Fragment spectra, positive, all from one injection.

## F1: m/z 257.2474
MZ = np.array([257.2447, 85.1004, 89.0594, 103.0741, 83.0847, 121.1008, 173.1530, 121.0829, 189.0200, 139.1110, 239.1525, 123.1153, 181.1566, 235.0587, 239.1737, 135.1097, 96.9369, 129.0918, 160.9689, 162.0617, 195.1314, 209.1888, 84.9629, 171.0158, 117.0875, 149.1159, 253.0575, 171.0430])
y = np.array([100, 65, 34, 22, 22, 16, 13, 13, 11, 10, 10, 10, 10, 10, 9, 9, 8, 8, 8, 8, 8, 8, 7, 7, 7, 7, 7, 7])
ion = ["C16H33O2+ (precursor)", "C6H13+", "", "C5H11O2+", "C6H11+", "C9H13+", "C10H21O2+", "", "", "C9H15O+", "", "C9H15+", "", "", "", "", "", "", "", "", "", "C14H25O+", "", "", "", "", "", ""]
Result: Composition C16H33O2+; not identified further. Class: Fatty Acyls. Estimated probability 0.96. Eluted at 2.0 min.
Possible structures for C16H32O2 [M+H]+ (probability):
- Methyl pentadecanoate, CCCCCCCCCCCCCCC(=O)OC: 7%
- Tetradecyl acetate, CCCCCCCCCCCCCCOC(C)=O: 7%
- Ethyl myristate, CCCCCCCCCCCCCC(=O)OCC: 4%
- Palmitic acid, CCCCCCCCCCCCCCCC(=O)O: 3%
- none of these: 79%

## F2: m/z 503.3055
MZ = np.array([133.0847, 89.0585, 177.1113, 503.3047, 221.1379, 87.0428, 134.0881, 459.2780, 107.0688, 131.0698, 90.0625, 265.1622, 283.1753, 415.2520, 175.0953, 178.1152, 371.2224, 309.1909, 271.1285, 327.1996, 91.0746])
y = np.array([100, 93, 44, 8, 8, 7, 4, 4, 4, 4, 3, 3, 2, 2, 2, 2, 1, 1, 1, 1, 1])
ion = ["C6H13O3+", "C4H9O2+", "C8H17O4+", "C22H47O12+ (precursor)", "C10H21O5+", "C4H7O2+", "", "", "", "", "", "", "", "", "", "", "", "", "", "", ""]
Result: Composition C22H47O12+; not identified further. Class: Organooxygen compounds. Estimated probability 0.99. Eluted at 2.5 min.

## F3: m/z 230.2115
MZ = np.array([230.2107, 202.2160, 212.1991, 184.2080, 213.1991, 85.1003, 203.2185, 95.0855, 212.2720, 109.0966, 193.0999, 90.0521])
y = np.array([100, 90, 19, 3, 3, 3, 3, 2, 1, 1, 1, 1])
ion = ["C13H28NO2+ (precursor)", "C12H28NO+", "C13H26NO+", "", "", "", "", "", "", "", "", ""]
Result: C13H28NO2+; most likely C13H27NO2 as [M+H]+. No structure assigned. Estimated probability 0.98. Eluted at 4.0 min.

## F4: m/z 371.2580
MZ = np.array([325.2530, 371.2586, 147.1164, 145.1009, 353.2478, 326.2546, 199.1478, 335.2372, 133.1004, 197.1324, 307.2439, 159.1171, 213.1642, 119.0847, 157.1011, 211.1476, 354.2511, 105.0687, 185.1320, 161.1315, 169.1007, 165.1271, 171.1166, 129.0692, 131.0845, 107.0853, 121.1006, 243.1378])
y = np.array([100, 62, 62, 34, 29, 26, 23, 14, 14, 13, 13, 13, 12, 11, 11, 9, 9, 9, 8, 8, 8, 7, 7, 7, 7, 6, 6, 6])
ion = ["", "C24H35O3+ (precursor)", "C11H15+", "C11H13+", "", "", "C15H19+", "", "C10H13+", "C15H17+", "", "", "", "C9H11+", "C12H13+", "C16H19+", "", "C8H9+", "C14H17+", "C12H17+", "C13H13+", "", "C13H15+", "", "C10H11+", "C8H11+", "C9H13+", ""]
Result: 3-alpha-7-beta-12-keto, C24H38O5, [M+H-2H2O]+, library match (level 2). SMILES CC(CCC(=O)O)C1CCC2C3C(O)CC4CC(O)CCC4(C)C3CC(=O)C12C. Compound class: Lipids and lipid-like molecules / Steroids and steroid derivatives. Eluted at 3.9 min.

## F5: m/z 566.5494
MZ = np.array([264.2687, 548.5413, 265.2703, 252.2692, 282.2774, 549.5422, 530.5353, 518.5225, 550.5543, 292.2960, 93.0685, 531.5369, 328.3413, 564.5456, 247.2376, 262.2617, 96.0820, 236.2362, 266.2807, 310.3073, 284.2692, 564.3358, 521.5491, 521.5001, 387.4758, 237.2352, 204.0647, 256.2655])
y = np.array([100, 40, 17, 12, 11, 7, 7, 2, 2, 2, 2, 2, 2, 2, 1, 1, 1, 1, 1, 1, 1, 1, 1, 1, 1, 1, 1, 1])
ion = ["", "", "", "", "C18H36NO+", "", "", "", "", "", "", "", "", "", "", "", "", "", "", "", "", "", "", "", "", "", "", ""]
Result: Lipid: Cer 18:1;O2/18:0 (C36H71NO3, [M+H]+). Eluted at 10.0 min.

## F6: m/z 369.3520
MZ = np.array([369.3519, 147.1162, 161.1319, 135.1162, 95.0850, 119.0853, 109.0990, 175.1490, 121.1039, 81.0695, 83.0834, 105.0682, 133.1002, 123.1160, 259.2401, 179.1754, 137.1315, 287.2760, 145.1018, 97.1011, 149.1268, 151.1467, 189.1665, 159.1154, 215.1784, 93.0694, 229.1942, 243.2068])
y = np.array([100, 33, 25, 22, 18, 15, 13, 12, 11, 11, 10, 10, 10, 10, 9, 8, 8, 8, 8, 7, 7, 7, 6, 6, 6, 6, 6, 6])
ion = ["C27H45+ (precursor)", "C11H15+", "C12H17+", "C10H15+", "C7H11+", "C9H11+", "", "", "", "C6H9+", "", "", "C10H13+", "C9H15+", "C19H31+", "", "C10H17+", "", "", "C7H13+", "", "C11H19+", "", "C12H15+", "C16H23+", "C7H9+", "C17H25+", ""]
Result: Composition C27H45+; not identified further. Estimated probability 1.00. Eluted at 9.2 min.

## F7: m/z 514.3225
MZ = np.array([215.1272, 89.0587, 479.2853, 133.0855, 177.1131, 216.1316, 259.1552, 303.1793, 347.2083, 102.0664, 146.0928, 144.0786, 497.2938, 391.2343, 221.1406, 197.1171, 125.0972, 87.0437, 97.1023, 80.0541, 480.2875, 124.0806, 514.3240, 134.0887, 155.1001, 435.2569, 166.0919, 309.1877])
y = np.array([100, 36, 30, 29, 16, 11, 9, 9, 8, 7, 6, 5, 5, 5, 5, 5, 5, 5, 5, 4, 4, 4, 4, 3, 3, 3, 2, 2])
ion = ["C11H19O4+", "C4H9O2+", "", "C6H13O3+", "C11H15NO+•", "", "", "", "", "", "", "", "C23H45O11+", "", "", "C11H17O3+", "", "C4H7O2+", "", "", "", "", "C23H48NO11+ (precursor)", "", "", "", "", ""]
Result: C23H48NO11+; most likely C23H44O11 as [M+NH4]+. No structure assigned. Estimated probability 0.92. Eluted at 3.0 min.
Possible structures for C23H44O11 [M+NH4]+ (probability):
- O=C(O)CCCCCCCC(=O)OCCOCCOCCOCCOCCOCCOCCO (in silico): 20%
- none of these: 80%

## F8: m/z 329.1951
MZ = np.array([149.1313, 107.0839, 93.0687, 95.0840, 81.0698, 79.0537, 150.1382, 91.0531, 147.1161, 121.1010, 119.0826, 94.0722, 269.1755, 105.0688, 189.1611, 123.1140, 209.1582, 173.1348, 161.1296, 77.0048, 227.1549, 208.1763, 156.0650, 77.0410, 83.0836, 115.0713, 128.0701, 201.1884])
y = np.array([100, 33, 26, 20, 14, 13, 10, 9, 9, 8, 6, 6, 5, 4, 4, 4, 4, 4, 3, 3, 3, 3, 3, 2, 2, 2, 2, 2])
ion = ["C11H17+", "", "C7H9+", "", "C6H9+", "C6H7+", "", "C7H7+", "C11H15+", "C9H13+", "", "", "", "C8H9+", "", "", "", "", "", "", "", "", "", "", "", "", "", ""]
Result: C17H29O6+; most likely C17H28O6 as [M+H]+. No structure assigned. Estimated probability 0.91. Eluted at 3.8 min.

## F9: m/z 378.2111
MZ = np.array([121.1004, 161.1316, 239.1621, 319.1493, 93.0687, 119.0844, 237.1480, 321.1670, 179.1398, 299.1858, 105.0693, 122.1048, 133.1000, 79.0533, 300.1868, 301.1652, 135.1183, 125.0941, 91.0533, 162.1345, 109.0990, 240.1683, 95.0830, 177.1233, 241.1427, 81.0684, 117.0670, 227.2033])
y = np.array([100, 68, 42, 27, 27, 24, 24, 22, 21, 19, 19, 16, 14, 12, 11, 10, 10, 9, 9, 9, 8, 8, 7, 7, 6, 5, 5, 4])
ion = ["C9H13+", "C12H17+", "C14H23O3+", "", "C7H9+", "C9H11+", "C14H21O3+", "", "", "", "C8H9+", "", "C10H13+", "C6H7+", "", "", "", "", "C7H7+", "", "", "", "", "", "C13H21O4+", "", "", ""]
Result: C17H32NO8+; most likely C17H28O8 as [M+NH4]+. No structure assigned. Class: Carboxylic acids and derivatives. Estimated probability 0.93. Eluted at 3.4 min.
Possible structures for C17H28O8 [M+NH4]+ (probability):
- [5-acetyloxy-3,3-bis(2-acetyloxyethyl)pentyl] acetate, CC(=O)OCCC(CCOC(C)=O)(CCOC(C)=O)CCOC(C)=O: 14%
- 4,6,8-triacetyloxynonan-2-yl acetate, CC(=O)OC(C)CC(CC(CC(C)OC(C)=O)OC(C)=O)OC(C)=O: 11%
- [(2R,3R,4R,5S)-3,4,5-triacetyloxynonan-2-yl] acetate, CCCCC(OC(C)=O)C(OC(C)=O)C(OC(C)=O)C(C)OC(C)=O: 6%
- CC(=O)OCC(CCCCCC(COC(C)=O)OC(C)=O)OC(C)=O (in silico): 3%
- none of these: 66%

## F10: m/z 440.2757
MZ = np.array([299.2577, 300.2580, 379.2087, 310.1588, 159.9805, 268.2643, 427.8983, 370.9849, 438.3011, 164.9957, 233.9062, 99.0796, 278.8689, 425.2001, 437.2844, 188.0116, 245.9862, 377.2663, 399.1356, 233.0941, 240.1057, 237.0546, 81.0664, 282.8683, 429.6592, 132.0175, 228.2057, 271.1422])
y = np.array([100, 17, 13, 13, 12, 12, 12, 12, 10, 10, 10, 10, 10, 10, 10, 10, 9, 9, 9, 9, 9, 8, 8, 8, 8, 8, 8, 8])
ion = ["", "", "", "", "", "", "", "", "", "", "", "C6H11O+", "", "", "", "", "", "", "", "", "", "", "", "", "", "", "", ""]
Result: [M+H]+ of LPE 15:0, C20H42NO7P (rule-based lipid annotation). Eluted at 11.4 min.

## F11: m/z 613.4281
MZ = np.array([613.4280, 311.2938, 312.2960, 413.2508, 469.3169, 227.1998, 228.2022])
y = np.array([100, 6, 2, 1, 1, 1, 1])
ion = ["C32H62NaO9+ (precursor)", "C20H39O2+", "", "", "", "C14H27O2+", ""]
Result: C32H62NaO9+; most likely C32H62O9 as [M+Na]+. No structure assigned. Estimated probability 0.97. Eluted at 7.4 min.
Possible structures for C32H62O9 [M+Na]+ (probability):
- CCCCCCCCCCCC(=O)OCCOCCOCCOCCOCCOCCOC(=O)CCCCCCC: 45%
- CCCCCCCCCCCC(=O)OCCOCCOCCOCCOCCOCCOC(=O)C(CC)CCCC: 25%
- none of these: 30%

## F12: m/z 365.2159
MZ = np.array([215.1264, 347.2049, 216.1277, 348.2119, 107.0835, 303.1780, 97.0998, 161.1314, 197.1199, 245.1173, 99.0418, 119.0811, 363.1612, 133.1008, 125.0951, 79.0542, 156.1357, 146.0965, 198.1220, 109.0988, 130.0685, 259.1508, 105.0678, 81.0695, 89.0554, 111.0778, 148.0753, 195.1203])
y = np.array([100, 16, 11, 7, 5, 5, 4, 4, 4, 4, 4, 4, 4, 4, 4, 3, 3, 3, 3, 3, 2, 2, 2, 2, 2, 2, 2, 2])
ion = ["C11H19O4+", "C17H31O7+", "", "", "", "C15H27O6+", "C7H13+", "C12H17+", "", "", "", "", "", "", "", "", "", "", "", "", "", "", "", "", "", "", "", ""]
Result: C17H33O8+; most likely C17H32O8 as [M+H]+. No structure assigned. Estimated probability 0.94. Eluted at 2.9 min.
Possible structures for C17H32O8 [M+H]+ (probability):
- O=C(O)CCCCCCCC(=O)OCCOCCOCCOCCO (in silico): 20%
- bis[2-(2-hydroxyethoxy)ethyl] nonanedioate, O=C(CCCCCCCC(=O)OCCOCCO)OCCOCCO: 3%
- none of these: 77%

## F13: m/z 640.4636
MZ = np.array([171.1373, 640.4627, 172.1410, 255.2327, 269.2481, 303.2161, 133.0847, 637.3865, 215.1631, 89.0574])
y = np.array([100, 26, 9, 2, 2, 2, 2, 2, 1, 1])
ion = ["C10H19O2+", "C32H66NO11+ (precursor)", "", "", "", "", "", "", "", ""]
Result: C32H66NO11+; most likely C32H62O11 as [M+NH4]+. No structure assigned. Class: Fatty Acyls. Estimated probability 0.96. Eluted at 6.0 min.
Possible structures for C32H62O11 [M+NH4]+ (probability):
- CCCCCCCC(=O)OCCOCCOCCOCCOCCOCCOCCOCCOC(=O)CCCCCCC: 49%
- CCCCCCCC(=O)OCCOCCOCCOCCOCCOCCOCCOCCOC(=O)C(CC)CCCC: 5%
- none of these: 46%

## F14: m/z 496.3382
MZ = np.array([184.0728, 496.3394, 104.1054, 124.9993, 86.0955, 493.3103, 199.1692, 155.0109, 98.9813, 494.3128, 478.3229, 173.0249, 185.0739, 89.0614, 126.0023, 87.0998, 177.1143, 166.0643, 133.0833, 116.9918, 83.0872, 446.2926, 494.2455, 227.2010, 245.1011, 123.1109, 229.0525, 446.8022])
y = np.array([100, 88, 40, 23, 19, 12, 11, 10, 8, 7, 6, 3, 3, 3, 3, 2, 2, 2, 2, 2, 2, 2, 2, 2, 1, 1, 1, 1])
ion = ["C5H15NO4P+", "C24H51NO7P+ (precursor)", "", "C2H6O4P+", "C5H12N+", "", "C12H23O2+", "", "", "", "", "", "", "", "", "", "", "", "", "", "", "", "", "", "", "", "", ""]
Result: LPC 16:0, C24H50NO7P, [M+H]+; lysophosphatidylcholine by its class-specific fragments. Branching and the place of the chain on the backbone are not determined. Eluted at 4.9 min.

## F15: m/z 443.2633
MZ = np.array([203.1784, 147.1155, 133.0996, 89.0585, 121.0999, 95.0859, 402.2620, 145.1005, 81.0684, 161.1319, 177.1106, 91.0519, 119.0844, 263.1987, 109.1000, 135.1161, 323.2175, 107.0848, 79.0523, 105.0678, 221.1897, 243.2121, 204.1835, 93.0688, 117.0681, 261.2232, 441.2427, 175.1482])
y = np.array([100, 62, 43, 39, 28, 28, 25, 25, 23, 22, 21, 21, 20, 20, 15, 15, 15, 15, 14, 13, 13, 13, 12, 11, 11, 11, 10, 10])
ion = ["C15H23+", "C11H15+", "C10H13+", "C4H9O2+", "C9H13+", "C7H11+", "", "C11H13+", "", "C12H17+", "C8H17O4+", "", "C9H11+", "C17H27O2+", "C8H13+", "C10H15+", "", "C8H11+", "", "", "C15H25O+", "", "", "C7H9+", "", "", "", "C13H19+"]
Result: C23H39O8+; most likely C23H38O8 as [M+H]+. No structure assigned. Estimated probability 0.90. Eluted at 4.5 min.

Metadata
Source: Homo sapiens
Mass spectrometer: maXis
Study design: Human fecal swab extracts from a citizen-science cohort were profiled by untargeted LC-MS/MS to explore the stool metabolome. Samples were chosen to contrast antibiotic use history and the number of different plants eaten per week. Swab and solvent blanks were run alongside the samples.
Extract: 90% ethanol
Material: feces (swab extract)
Dataset: AMG 500 09202016
